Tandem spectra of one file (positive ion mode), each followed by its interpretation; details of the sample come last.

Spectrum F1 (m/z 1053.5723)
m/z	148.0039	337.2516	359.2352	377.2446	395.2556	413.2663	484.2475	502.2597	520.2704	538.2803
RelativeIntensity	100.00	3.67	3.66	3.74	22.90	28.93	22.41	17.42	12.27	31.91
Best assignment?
The ion is C52H90N2NaO14S2+. Class: Steroids and steroid derivatives. Confidence 1.00. RT 4.0 min.
Fragment ions: 484.2475 = C31H34NO4+
Ranked candidates for C26H45NO7S [2M+Na]+: Taurocholic acid, CC(CCC(=O)NCCS(=O)(=O)O)C1CCC2C3C(O)CC4CC(O)CCC4(C)C3CC(O)C12C: 0.30; taurohyocholic acid, CC(CCC(=O)NCCS(=O)(=O)O)C1CCC2C3C(O)C(O)C4CC(O)CCC4(C)C3CCC12C: 0.06; CC(CCC(=O)NCCS(=O)(=O)O)C1CCC2C3(O)CCC4CC(O)CCC4(C)C3CC(O)C12C: 0.03; other: 0.61

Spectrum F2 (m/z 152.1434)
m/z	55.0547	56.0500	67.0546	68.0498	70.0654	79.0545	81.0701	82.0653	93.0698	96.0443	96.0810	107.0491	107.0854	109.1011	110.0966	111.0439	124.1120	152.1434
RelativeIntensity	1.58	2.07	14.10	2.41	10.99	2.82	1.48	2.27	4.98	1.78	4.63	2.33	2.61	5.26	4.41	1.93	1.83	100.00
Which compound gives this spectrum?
The ion is C10H18N+. Confidence 0.99. RT 4.0 min.
Fragment ions: 152.1434 = C10H18N+ precursor; 124.1120 = C8H14N+ loss of C2H4; 110.0966 = C7H12N+ loss of C3H6; 109.1011 = C8H13+ loss of C2H5N; 107.0854 = C8H11+ loss of C2H7N; 96.0810 = C6H10N+ loss of C4H8; 93.0698 = C7H9+ loss of C3H9N; 82.0653 = C5H8N+ loss of C5H10; 81.0701 = C6H9+ loss of C4H9N; 79.0545 = C6H7+ loss of C4H11N; 70.0654 = C4H8N+ loss of C6H10; 68.0498 = C4H6N+ loss of C6H12; 67.0546 = C5H7+ loss of C5H11N; 56.0500 = C3H6N+ loss of C7H12; 55.0547 = C4H7+ loss of C6H11N

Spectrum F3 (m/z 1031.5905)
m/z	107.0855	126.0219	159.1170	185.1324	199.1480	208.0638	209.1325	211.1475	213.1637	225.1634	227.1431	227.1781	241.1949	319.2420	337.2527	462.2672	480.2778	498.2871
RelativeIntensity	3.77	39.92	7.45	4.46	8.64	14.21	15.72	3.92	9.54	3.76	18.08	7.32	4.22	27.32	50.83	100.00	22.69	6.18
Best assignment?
The ion is C52H91N2O14S2+. Class: Steroids and steroid derivatives. Confidence 1.00. RT 4.0 min.
Fragment ions: 480.2778 = C26H42NO5S+; 462.2672 = C26H40NO4S+; 241.1949 = C18H25+; 227.1431 = C16H19O+; 213.1637 = C16H21+; 208.0638 = C7H14NO4S+; 199.1480 = C15H19+; 185.1324 = C14H17+; 159.1170 = C12H15+; 126.0219 = C2H8NO3S+
Ranked candidates for C26H45NO7S [2M+H]+: Taurocholic acid, CC(CCC(=O)NCCS(=O)(=O)O)C1CCC2C3C(O)CC4CC(O)CCC4(C)C3CC(O)C12C: 0.30; other: 0.70

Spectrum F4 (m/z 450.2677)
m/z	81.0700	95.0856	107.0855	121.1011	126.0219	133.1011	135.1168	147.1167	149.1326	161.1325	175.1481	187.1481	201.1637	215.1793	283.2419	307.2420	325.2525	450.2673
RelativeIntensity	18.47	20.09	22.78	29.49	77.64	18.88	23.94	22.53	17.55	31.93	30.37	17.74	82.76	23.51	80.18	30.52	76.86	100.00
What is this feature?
The ion is C25H40NO4S+. Class: Steroids and steroid derivatives. Confidence 0.99. RT 4.0 min.
Fragment ions: 450.2673 = C25H40NO4S+ precursor; 325.2525 = C23H33O+ loss of C2H7NO3S; 307.2420 = C23H31+ loss of C2H9NO4S; 283.2419 = C21H31+ loss of C4H9NO4S; 215.1793 = C16H23+; 201.1637 = C15H21+; 187.1481 = C14H19+; 175.1481 = C13H19+; 161.1325 = C12H17+; 149.1326 = C11H17+; 147.1167 = C11H15+; 135.1168 = C10H15+; 133.1011 = C10H13+; 126.0219 = C2H8NO3S+; 121.1011 = C9H13+; 107.0855 = C8H11+; 95.0856 = C7H11+; 81.0700 = C6H9+

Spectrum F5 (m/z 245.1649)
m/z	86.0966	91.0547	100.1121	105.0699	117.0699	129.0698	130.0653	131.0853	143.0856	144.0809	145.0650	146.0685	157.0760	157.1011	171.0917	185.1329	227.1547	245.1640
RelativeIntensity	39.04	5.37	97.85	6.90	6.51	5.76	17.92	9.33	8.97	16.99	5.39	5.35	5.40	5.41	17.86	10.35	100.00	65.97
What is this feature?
The ion is C15H21N2O+. Confidence 0.99. RT 4.0 min.
Fragment ions: 245.1640 = C15H21N2O+ precursor; 227.1547 = C15H19N2+ loss of H2O; 185.1329 = C14H17+ loss of CH4N2O; 171.0917 = C11H11N2+ loss of C4H10O; 157.1011 = C12H13+ loss of C3H8N2O; 157.0760 = C10H9N2+ loss of C5H12O; 145.0650 = C10H9O+ loss of C5H12N2; 144.0809 = C10H10N+ loss of C5H11NO; 143.0856 = C11H11+ loss of C4H10N2O; 131.0853 = C10H11+ loss of C5H10N2O; 130.0653 = C9H8N+ loss of C6H13NO; 129.0698 = C10H9+ loss of C5H12N2O; 117.0699 = C9H9+ loss of C6H12N2O; 105.0699 = C8H9+ loss of C7H12N2O; 100.1121 = C6H14N+ loss of C9H7NO; 91.0547 = C7H7+ loss of C8H14N2O; 86.0966 = C5H12N+ loss of C10H9NO

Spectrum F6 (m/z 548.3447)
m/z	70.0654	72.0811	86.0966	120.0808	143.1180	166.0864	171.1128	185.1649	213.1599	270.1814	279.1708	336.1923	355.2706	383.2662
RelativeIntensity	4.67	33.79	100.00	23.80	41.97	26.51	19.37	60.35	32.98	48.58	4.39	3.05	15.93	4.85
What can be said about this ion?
Likely formula C28H45N5O6 ([M+H]+, ion C28H46N5O6+). Class: Polypeptides. Confidence 0.99. RT 4.1 min.
Fragment ions: 383.2662 = C19H35N4O4+ loss of C9H11NO2; 355.2706 = C18H35N4O3+ loss of C10H11NO3; 279.1708 = C15H23N2O3+; 270.1814 = C13H24N3O3+; 213.1599 = C11H21N2O2+; 185.1649 = C10H21N2O+; 171.1128 = C8H15N2O2+; 166.0864 = C9H12NO2+; 143.1180 = C7H15N2O+; 120.0808 = C8H10N+; 86.0966 = C5H12N+; 72.0811 = C4H10N+; 70.0654 = C4H8N+

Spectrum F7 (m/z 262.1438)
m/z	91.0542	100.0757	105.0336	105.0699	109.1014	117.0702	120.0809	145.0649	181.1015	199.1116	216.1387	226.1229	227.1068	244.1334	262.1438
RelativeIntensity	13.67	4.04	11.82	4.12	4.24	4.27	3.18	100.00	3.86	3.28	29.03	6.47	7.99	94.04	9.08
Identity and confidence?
Likely formula C15H19NO3 ([M+H]+, ion C15H20NO3+). Confidence 0.82. RT 4.1 min.
Fragment ions: 262.1438 = C15H20NO3+ precursor; 244.1334 = C15H18NO2+ loss of H2O; 227.1068 = C15H15O2+ loss of H2O + NH3; 226.1229 = C15H16NO+ loss of 2 H2O; 216.1387 = C14H18NO+ loss of CH2O2; 145.0649 = C10H9O+ loss of C5H11NO2; 117.0702 = C9H9+ loss of C6H11NO3; 109.1014 = C8H13+ loss of C7H7NO3; 105.0699 = C8H9+ loss of C7H11NO3; 105.0336 = C7H5O+ loss of C8H15NO2; 100.0757 = C5H10NO+ loss of C10H10O2; 91.0542 = C7H7+ loss of C8H13NO3

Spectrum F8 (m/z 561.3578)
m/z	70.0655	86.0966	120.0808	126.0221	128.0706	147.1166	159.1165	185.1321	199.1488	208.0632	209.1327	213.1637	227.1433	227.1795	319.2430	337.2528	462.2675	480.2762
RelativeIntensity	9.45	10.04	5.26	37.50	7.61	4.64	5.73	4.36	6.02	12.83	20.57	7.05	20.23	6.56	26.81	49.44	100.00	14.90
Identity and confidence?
Likely formula C28H49NO7S ([M+NH4]+, ion C28H53N2O7S+). Class: Steroids and steroid derivatives. Confidence 0.96. RT 4.1 min.
Fragment ions: 462.2675 = C26H40NO4S+ loss of C2H13NO3; 337.2528 = C16H37N2O3S+; 227.1795 = C17H23+; 227.1433 = C16H19O+; 213.1637 = C16H21+; 199.1488 = C15H19+; 185.1321 = C14H17+; 159.1165 = C12H15+; 147.1166 = C11H15+; 128.0706 = C6H10NO2+; 126.0221 = C2H8NO3S+; 120.0808 = C8H10N+; 86.0966 = C5H12N+; 70.0655 = C4H8N+

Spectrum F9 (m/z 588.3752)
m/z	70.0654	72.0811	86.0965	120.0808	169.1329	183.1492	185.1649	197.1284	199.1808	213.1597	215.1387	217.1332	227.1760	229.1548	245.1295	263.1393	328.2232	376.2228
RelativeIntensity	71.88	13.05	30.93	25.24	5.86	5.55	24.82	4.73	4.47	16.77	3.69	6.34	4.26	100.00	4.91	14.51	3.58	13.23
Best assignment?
Likely formula C31H49N5O6 ([M+H]+, ion C31H50N5O6+). Confidence 0.95. RT 4.2 min.
Fragment ions: 376.2228 = C20H30N3O4+; 263.1393 = C14H19N2O3+; 229.1548 = C11H21N2O3+; 227.1760 = C12H23N2O2+; 217.1332 = C13H17N2O+; 213.1597 = C11H21N2O2+; 199.1808 = C11H23N2O+; 197.1284 = C10H17N2O2+; 185.1649 = C10H21N2O+; 183.1492 = C10H19N2O+; 169.1329 = C9H17N2O+; 120.0808 = C8H10N+; 86.0965 = C5H12N+; 72.0811 = C4H10N+; 70.0654 = C4H8N+

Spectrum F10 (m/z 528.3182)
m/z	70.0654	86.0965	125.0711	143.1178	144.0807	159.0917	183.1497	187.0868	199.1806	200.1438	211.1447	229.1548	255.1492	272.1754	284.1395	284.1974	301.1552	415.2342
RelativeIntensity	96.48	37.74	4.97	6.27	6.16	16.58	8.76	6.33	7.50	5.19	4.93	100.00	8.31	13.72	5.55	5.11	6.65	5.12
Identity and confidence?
Likely formula C28H41N5O5 ([M+H]+, ion C28H42N5O5+). Confidence 0.98. RT 4.2 min.
Fragment ions: 415.2342 = C22H31N4O4+ loss of C6H11NO; 301.1552 = C17H21N2O3+; 284.1974 = C14H26N3O3+; 284.1395 = C16H18N3O2+; 272.1754 = C16H22N3O+; 255.1492 = C16H19N2O+; 229.1548 = C11H21N2O3+; 211.1447 = C11H19N2O2+; 200.1438 = C14H18N+; 199.1806 = C11H23N2O+; 187.0868 = C11H11N2O+; 183.1497 = C10H19N2O+; 159.0917 = C10H11N2+; 144.0807 = C10H10N+; 143.1178 = C7H15N2O+; 125.0711 = C6H9N2O+; 86.0965 = C5H12N+; 70.0654 = C4H8N+

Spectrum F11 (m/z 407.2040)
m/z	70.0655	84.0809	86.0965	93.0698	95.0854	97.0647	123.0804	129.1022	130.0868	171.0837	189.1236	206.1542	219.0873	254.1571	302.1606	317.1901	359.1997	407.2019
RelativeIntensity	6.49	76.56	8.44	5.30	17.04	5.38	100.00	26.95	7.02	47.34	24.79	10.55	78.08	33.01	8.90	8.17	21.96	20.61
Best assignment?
Likely formula C18H34N2O4S2 ([M+H]+, ion C18H35N2O4S2+). Class: Carboxylic acids and derivatives. Confidence 0.92. RT 4.2 min.
Fragment ions: 407.2019 = C18H35N2O4S2+ precursor; 359.1997 = C17H31N2O4S+ loss of CH4S; 317.1901 = C15H29N2O3S+ loss of C3H6OS; 302.1606 = C15H28NOS2+ loss of C3H7NO3; 254.1571 = C14H24NOS+ loss of C4H11NO3S; 219.0873 = C10H19OS2+ loss of C8H16N2O3; 206.1542 = C13H20NO+; 189.1236 = C8H17N2O3+; 171.0837 = C9H15OS+; 130.0868 = C6H12NO2+; 129.1022 = C6H13N2O+; 123.0804 = C8H11O+; 97.0647 = C6H9O+; 95.0854 = C7H11+; 93.0698 = C7H9+; 86.0965 = C5H12N+; 84.0809 = C5H10N+; 70.0655 = C4H8N+
Ranked candidates for C18H34N2O4S2 [M+H]+: CSCCC(CCCCC(=O)NCCCCC(NC(C)=O)C(=O)O)SC (in silico): 0.12; other: 0.88

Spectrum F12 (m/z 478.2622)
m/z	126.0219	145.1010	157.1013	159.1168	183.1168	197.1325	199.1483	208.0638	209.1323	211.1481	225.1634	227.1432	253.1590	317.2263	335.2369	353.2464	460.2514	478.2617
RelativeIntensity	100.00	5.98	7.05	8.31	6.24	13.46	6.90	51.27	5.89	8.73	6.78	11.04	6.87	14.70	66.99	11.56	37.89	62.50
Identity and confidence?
The ion is C26H40NO5S+. Class: Steroids and steroid derivatives. Confidence 1.00. RT 4.2 min.
Fragment ions: 478.2617 = C26H40NO5S+ precursor; 460.2514 = C26H38NO4S+ loss of H2O; 353.2464 = C24H33O2+ loss of C2H7NO3S; 335.2369 = C24H31O+ loss of C2H9NO4S; 317.2263 = C24H29+ loss of C2H11NO5S; 253.1590 = C18H21O+; 227.1432 = C16H19O+; 225.1634 = C17H21+; 211.1481 = C16H19+; 209.1323 = C16H17+; 208.0638 = C7H14NO4S+; 199.1483 = C15H19+; 197.1325 = C15H17+; 183.1168 = C14H15+; 159.1168 = C12H15+; 157.1013 = C12H13+; 145.1010 = C11H13+; 126.0219 = C2H8NO3S+

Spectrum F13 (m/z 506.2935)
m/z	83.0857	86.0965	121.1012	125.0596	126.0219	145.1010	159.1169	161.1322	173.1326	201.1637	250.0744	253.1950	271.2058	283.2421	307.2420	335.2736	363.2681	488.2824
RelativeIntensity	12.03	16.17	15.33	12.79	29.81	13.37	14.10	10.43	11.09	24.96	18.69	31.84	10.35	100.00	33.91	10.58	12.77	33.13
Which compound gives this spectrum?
Tentative composition C28H44NO5S+. Confidence 0.80. RT 4.2 min.
Fragment ions: 488.2824 = C28H42NO4S+ loss of H2O; 363.2681 = C26H35O+ loss of C2H9NO4S; 335.2736 = C25H35+ loss of C3H9NO5S; 307.2420 = C23H31+ loss of C5H13NO5S; 283.2421 = C21H31+; 271.2058 = C19H27O+; 253.1950 = C19H25+; 250.0744 = C9H16NO5S+; 201.1637 = C15H21+; 173.1326 = C13H17+; 161.1322 = C12H17+; 159.1169 = C12H15+; 145.1010 = C11H13+; 126.0219 = C2H8NO3S+; 125.0596 = C7H9O2+; 121.1012 = C9H13+; 86.0965 = C5H12N+; 83.0857 = C6H11+

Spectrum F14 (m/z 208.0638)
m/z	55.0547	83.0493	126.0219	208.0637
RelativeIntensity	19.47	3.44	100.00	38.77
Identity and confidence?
The ion is C7H14NO4S+. Confidence 1.00. RT 4.3 min.
Fragment ions: 208.0637 = C7H14NO4S+ precursor; 126.0219 = C2H8NO3S+ loss of C5H6O; 55.0547 = C4H7+ loss of C3H7NO4S

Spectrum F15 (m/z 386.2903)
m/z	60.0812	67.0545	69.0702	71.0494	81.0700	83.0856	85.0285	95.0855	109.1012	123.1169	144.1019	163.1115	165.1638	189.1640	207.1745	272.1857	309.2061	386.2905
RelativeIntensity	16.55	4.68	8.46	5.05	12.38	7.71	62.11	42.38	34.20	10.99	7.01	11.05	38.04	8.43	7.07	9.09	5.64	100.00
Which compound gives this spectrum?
[M+H]+ of CAR 14:1;O, C21H39NO5 (rule-based lipid annotation). RT 4.4 min.
Fragment ions: 386.2905 = C21H40NO5+ precursor; 309.2061 = C18H29O4+ loss of C3H11NO; 272.1857 = C14H26NO4+ loss of C7H14O; 207.1745 = C14H23O+ loss of C7H17NO4; 189.1640 = C14H21+ loss of C7H19NO5; 165.1638 = C12H21+; 163.1115 = C11H15O+; 144.1019 = C7H14NO2+; 123.1169 = C9H15+; 109.1012 = C8H13+; 95.0855 = C7H11+; 85.0285 = C4H5O2+; 83.0856 = C6H11+; 81.0700 = C6H9+; 71.0494 = C4H7O+; 69.0702 = C5H9+; 67.0545 = C5H7+; 60.0812 = C3H10N+

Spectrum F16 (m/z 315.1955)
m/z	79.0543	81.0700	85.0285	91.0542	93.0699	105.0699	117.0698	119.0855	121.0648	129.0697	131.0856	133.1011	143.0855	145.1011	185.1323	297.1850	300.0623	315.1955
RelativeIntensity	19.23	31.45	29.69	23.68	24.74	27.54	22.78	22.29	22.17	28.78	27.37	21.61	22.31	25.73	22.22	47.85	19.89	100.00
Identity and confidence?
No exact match. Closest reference: FA 20:5;O ([M+H-H2O]+ 301.2162), shifted by +13.9793 (+O -H2). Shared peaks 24, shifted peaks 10. Ion formula C20H27O3+. The link is tentative. RT 4.4 min.
Fragment ions: 315.1955 = C20H27O3+ precursor; 297.1850 = C20H25O2+ loss of H2O; 185.1323 = C14H17+ loss of C6H10O3; 145.1011 = C11H13+ loss of C9H14O3; 143.0855 = C11H11+ loss of C9H16O3; 133.1011 = C10H13+ loss of C10H14O3; 131.0856 = C10H11+ loss of C10H16O3; 129.0697 = C10H9+ loss of C10H18O3; 121.0648 = C8H9O+ loss of C12H18O2; 119.0855 = C9H11+ loss of C11H16O3; 117.0698 = C9H9+ loss of C11H18O3; 105.0699 = C8H9+; 93.0699 = C7H9+; 91.0542 = C7H7+; 81.0700 = C6H9+; 79.0543 = C6H7+

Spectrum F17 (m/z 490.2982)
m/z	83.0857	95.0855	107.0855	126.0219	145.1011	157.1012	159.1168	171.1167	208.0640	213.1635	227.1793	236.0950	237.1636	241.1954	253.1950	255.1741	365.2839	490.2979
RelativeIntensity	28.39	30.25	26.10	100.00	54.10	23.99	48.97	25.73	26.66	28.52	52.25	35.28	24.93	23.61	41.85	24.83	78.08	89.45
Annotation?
Likely formula C28H47NO6S ([M+H-2H2O]+, ion C28H44NO4S+). Confidence 0.82. RT 4.5 min.
Fragment ions: 490.2979 = C28H44NO4S+ precursor; 365.2839 = C26H37O+ loss of C2H7NO3S; 255.1741 = C18H23O+; 253.1950 = C19H25+; 241.1954 = C18H25+; 237.1636 = C18H21+; 236.0950 = C9H18NO4S+; 227.1793 = C17H23+; 213.1635 = C16H21+; 208.0640 = C7H14NO4S+; 171.1167 = C13H15+; 159.1168 = C12H15+; 157.1012 = C12H13+; 145.1011 = C11H13+; 126.0219 = C2H8NO3S+; 107.0855 = C8H11+; 95.0855 = C7H11+; 83.0857 = C6H11+
Ranked candidates for C28H47NO6S [M+H-2H2O]+: CC(C=CC(C)C1CCC2C3C(O)CC4CC(O)CCC4(C)C3CCC12C)C(=O)NCCS(=O)(=O)O (in silico): 0.14; other: 0.86

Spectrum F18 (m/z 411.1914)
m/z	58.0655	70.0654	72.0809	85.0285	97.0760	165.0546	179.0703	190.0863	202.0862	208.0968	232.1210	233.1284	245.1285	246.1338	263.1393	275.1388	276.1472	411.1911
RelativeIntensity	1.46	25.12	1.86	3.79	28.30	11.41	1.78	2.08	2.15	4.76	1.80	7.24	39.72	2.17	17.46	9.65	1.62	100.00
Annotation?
The ion is C23H27N2O5+. Confidence 0.91. RT 4.5 min.
Fragment ions: 411.1911 = C23H27N2O5+ precursor; 275.1388 = C15H19N2O3+ loss of C8H8O2; 263.1393 = C14H19N2O3+ loss of C9H8O2; 245.1285 = C14H17N2O2+ loss of C9H10O3; 233.1284 = C13H17N2O2+ loss of C10H10O3; 208.0968 = C11H14NO3+; 202.0862 = C12H12NO2+; 190.0863 = C11H12NO2+; 179.0703 = C10H11O3+; 165.0546 = C9H9O3+; 97.0760 = C5H9N2+; 85.0285 = C4H5O2+; 72.0809 = C4H10N+; 70.0654 = C4H8N+

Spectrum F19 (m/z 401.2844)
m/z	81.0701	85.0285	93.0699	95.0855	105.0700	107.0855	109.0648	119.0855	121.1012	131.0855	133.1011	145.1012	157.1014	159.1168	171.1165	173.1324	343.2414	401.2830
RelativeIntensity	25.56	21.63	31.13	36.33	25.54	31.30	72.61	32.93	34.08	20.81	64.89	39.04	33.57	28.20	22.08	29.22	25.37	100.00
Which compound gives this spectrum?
Tentative composition C29H37O+. This ion alone may not settle the call. Confidence 0.68. RT 4.5 min.
Fragment ions: 401.2830 = C29H37O+ precursor; 343.2414 = C26H31+ loss of C3H6O; 173.1324 = C13H17+; 171.1165 = C13H15+; 159.1168 = C12H15+; 157.1014 = C12H13+; 145.1012 = C11H13+; 133.1011 = C10H13+; 131.0855 = C10H11+; 121.1012 = C9H13+; 119.0855 = C9H11+; 109.0648 = C7H9O+; 107.0855 = C8H11+; 105.0700 = C8H9+; 95.0855 = C7H11+; 93.0699 = C7H9+; 81.0701 = C6H9+

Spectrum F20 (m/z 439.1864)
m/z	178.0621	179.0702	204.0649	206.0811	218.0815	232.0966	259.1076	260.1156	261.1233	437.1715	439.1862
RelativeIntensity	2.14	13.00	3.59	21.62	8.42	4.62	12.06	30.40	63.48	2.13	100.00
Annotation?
Tentative composition C24H27N2O6+. Confidence 0.61. RT 4.6 min.
Fragment ions: 439.1862 = C24H27N2O6+ precursor; 261.1233 = C14H17N2O3+ loss of C10H10O3; 260.1156 = C14H16N2O3+•; 259.1076 = C14H15N2O3+ loss of C10H12O3; 232.0966 = C13H14NO3+; 218.0815 = C12H12NO3+; 206.0811 = C11H12NO3+; 204.0649 = C11H10NO3+; 179.0702 = C10H11O3+

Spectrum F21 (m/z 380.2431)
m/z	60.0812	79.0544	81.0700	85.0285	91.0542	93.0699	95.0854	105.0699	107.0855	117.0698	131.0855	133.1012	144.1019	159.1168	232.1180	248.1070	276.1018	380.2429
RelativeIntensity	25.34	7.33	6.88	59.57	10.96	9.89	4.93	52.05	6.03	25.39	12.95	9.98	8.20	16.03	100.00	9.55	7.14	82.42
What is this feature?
Level 3: CAR 14:4;O | C21H33NO5 | [M+H]+. The places of the oxygens and of any double bond are not determined. RT 4.6 min.
Fragment ions: 380.2429 = C21H34NO5+ precursor; 232.1180 = C10H18NO5+ loss of C11H16; 159.1168 = C12H15+; 144.1019 = C7H14NO2+; 133.1012 = C10H13+; 131.0855 = C10H11+; 117.0698 = C9H9+; 107.0855 = C8H11+; 105.0699 = C8H9+; 95.0854 = C7H11+; 93.0699 = C7H9+; 91.0542 = C7H7+; 85.0285 = C4H5O2+; 81.0700 = C6H9+; 79.0544 = C6H7+; 60.0812 = C3H10N+

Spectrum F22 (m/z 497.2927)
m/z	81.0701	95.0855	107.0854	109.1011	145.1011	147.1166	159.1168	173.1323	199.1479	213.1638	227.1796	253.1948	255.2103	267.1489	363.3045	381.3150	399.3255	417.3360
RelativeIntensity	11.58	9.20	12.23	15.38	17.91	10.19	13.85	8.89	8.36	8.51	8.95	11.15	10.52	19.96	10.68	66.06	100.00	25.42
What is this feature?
The ion is C27H45O6S+. Class: Steroids and steroid derivatives. Confidence 1.00. RT 4.6 min.
Fragment ions: 417.3360 = C27H45O3+ loss of SO3; 399.3255 = C27H43O2+ loss of H2O4S; 255.2103 = C19H27+; 253.1948 = C19H25+; 227.1796 = C17H23+; 213.1638 = C16H21+; 199.1479 = C15H19+; 173.1323 = C13H17+; 159.1168 = C12H15+; 147.1166 = C11H15+; 145.1011 = C11H13+; 109.1011 = C8H13+; 107.0854 = C8H11+; 95.0855 = C7H11+; 81.0701 = C6H9+

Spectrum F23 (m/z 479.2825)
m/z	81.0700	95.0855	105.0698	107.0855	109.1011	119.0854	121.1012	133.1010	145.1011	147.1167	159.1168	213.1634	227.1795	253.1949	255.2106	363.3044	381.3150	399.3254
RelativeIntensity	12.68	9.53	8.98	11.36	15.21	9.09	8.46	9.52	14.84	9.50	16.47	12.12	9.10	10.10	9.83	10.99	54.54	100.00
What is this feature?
The ion is C27H43O5S+. Class: Steroids and steroid derivatives. Confidence 0.97. RT 4.6 min.
Fragment ions: 399.3254 = C27H43O2+ loss of SO3; 381.3150 = C27H41O+ loss of H2O4S; 255.2106 = C19H27+; 253.1949 = C19H25+; 227.1795 = C17H23+; 213.1634 = C16H21+; 159.1168 = C12H15+; 147.1167 = C11H15+; 145.1011 = C11H13+; 133.1010 = C10H13+; 121.1012 = C9H13+; 119.0854 = C9H11+; 109.1011 = C8H13+; 107.0855 = C8H11+; 105.0698 = C8H9+; 95.0855 = C7H11+; 81.0700 = C6H9+

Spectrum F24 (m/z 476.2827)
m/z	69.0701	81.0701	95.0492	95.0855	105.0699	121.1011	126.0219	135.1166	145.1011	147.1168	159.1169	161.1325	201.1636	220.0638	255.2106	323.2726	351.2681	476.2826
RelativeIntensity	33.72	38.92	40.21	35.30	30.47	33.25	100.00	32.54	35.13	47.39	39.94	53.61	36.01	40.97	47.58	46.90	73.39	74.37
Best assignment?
Likely formula C27H45NO6S ([M+H-2H2O]+, ion C27H42NO4S+). Confidence 0.76. RT 4.6 min.
Fragment ions: 476.2826 = C27H42NO4S+ precursor; 351.2681 = C25H35O+ loss of C2H7NO3S; 323.2726 = C24H35+ loss of C3H7NO4S; 255.2106 = C19H27+; 220.0638 = C8H14NO4S+; 201.1636 = C15H21+; 161.1325 = C12H17+; 159.1169 = C12H15+; 147.1168 = C11H15+; 145.1011 = C11H13+; 135.1166 = C10H15+; 126.0219 = C2H8NO3S+; 121.1011 = C9H13+; 105.0699 = C8H9+; 95.0855 = C7H11+; 95.0492 = C6H7O+; 81.0701 = C6H9+; 69.0701 = C5H9+
Ranked candidates for C27H45NO6S [M+H-2H2O]+: CC(C1CC1C(=O)NCCS(=O)(=O)O)C1CCC2C3C(O)CC4CC(O)CCC4(C)C3CCC12C: 0.45; CC(C=CCC(=O)NCCS(=O)(=O)O)C1CCC2C3C(O)CC4CC(O)CCC4(C)C3CCC12C (in silico): 0.04; other: 0.51

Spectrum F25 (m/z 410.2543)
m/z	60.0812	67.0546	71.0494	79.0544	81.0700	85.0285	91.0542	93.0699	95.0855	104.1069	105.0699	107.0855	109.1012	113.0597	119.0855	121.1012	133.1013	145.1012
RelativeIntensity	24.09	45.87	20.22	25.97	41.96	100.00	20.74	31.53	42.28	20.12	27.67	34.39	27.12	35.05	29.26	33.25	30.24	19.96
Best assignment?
CAR 15:4;O2, C22H35NO6, [M+H]+; acylcarnitine by its class-specific fragments. RT 4.7 min.
Fragment ions: 145.1012 = C11H13+; 133.1013 = C10H13+; 121.1012 = C9H13+; 119.0855 = C9H11+; 113.0597 = C6H9O2+; 109.1012 = C8H13+; 107.0855 = C8H11+; 105.0699 = C8H9+; 104.1069 = C5H14NO+; 95.0855 = C7H11+; 93.0699 = C7H9+; 91.0542 = C7H7+; 85.0285 = C4H5O2+; 81.0700 = C6H9+; 79.0544 = C6H7+; 71.0494 = C4H7O+; 67.0546 = C5H7+; 60.0812 = C3H10N+

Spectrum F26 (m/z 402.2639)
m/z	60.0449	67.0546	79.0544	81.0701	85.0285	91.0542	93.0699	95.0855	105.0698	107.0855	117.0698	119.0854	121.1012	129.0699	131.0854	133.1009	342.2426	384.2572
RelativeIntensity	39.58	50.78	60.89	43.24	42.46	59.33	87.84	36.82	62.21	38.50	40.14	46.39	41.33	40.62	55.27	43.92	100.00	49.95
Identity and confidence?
The ion is C24H36NO4+. Confidence 0.99. RT 4.7 min.
Fragment ions: 342.2426 = C22H32NO2+ loss of C2H4O2; 133.1009 = C10H13+; 131.0854 = C10H11+; 129.0699 = C10H9+; 121.1012 = C9H13+; 119.0854 = C9H11+; 117.0698 = C9H9+; 107.0855 = C8H11+; 105.0698 = C8H9+; 95.0855 = C7H11+; 93.0699 = C7H9+; 91.0542 = C7H7+; 85.0285 = C4H5O2+; 81.0701 = C6H9+; 79.0544 = C6H7+; 67.0546 = C5H7+; 60.0449 = C2H6NO+

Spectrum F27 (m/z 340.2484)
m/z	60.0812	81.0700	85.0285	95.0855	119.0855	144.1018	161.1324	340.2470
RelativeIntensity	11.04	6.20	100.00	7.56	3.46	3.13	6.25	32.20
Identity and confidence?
Level 3: CAR 12:2 | C19H33NO4 | [M+H]+. Double-bond position and branching are not determined. RT 4.8 min.
Fragment ions: 340.2470 = C19H34NO4+ precursor; 161.1324 = C12H17+ loss of C7H17NO4; 95.0855 = C7H11+; 85.0285 = C4H5O2+; 81.0700 = C6H9+; 60.0812 = C3H10N+

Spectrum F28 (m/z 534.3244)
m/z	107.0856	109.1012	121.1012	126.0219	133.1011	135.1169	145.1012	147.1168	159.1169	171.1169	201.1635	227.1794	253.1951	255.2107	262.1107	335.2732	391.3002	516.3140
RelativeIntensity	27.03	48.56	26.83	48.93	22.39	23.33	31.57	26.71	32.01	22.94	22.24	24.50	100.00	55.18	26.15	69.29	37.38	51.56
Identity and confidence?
Precursor ion composition C30H48NO5S+; no structure assigned. RT 4.8 min.
Fragment ions: 516.3140 = C30H46NO4S+ loss of H2O; 391.3002 = C28H39O+ loss of C2H9NO4S; 335.2732 = C25H35+ loss of C5H13NO5S; 262.1107 = C11H20NO4S+; 255.2107 = C19H27+; 253.1951 = C19H25+; 227.1794 = C17H23+; 201.1635 = C15H21+; 171.1169 = C13H15+; 159.1169 = C12H15+; 147.1168 = C11H15+; 145.1012 = C11H13+; 135.1169 = C10H15+; 133.1011 = C10H13+; 126.0219 = C2H8NO3S+; 121.1012 = C9H13+; 109.1012 = C8H13+; 107.0856 = C8H11+

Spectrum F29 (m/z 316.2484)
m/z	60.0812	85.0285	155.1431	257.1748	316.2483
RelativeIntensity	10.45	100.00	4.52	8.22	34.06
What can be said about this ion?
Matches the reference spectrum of CAR 10:0: C17H33NO4, ion [M+H]+. The spectrum gives chain length, not branching or attachment site. Compound class: acylcarnitine. RT 4.8 min.
Fragment ions: 316.2483 = C17H34NO4+ precursor; 257.1748 = C14H25O4+ loss of C3H9N; 155.1431 = C10H19O+ loss of C7H15NO3; 85.0285 = C4H5O2+; 60.0812 = C3H10N+

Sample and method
Source given for the study: environmental samples
MS platform: Q Exactive
Sample: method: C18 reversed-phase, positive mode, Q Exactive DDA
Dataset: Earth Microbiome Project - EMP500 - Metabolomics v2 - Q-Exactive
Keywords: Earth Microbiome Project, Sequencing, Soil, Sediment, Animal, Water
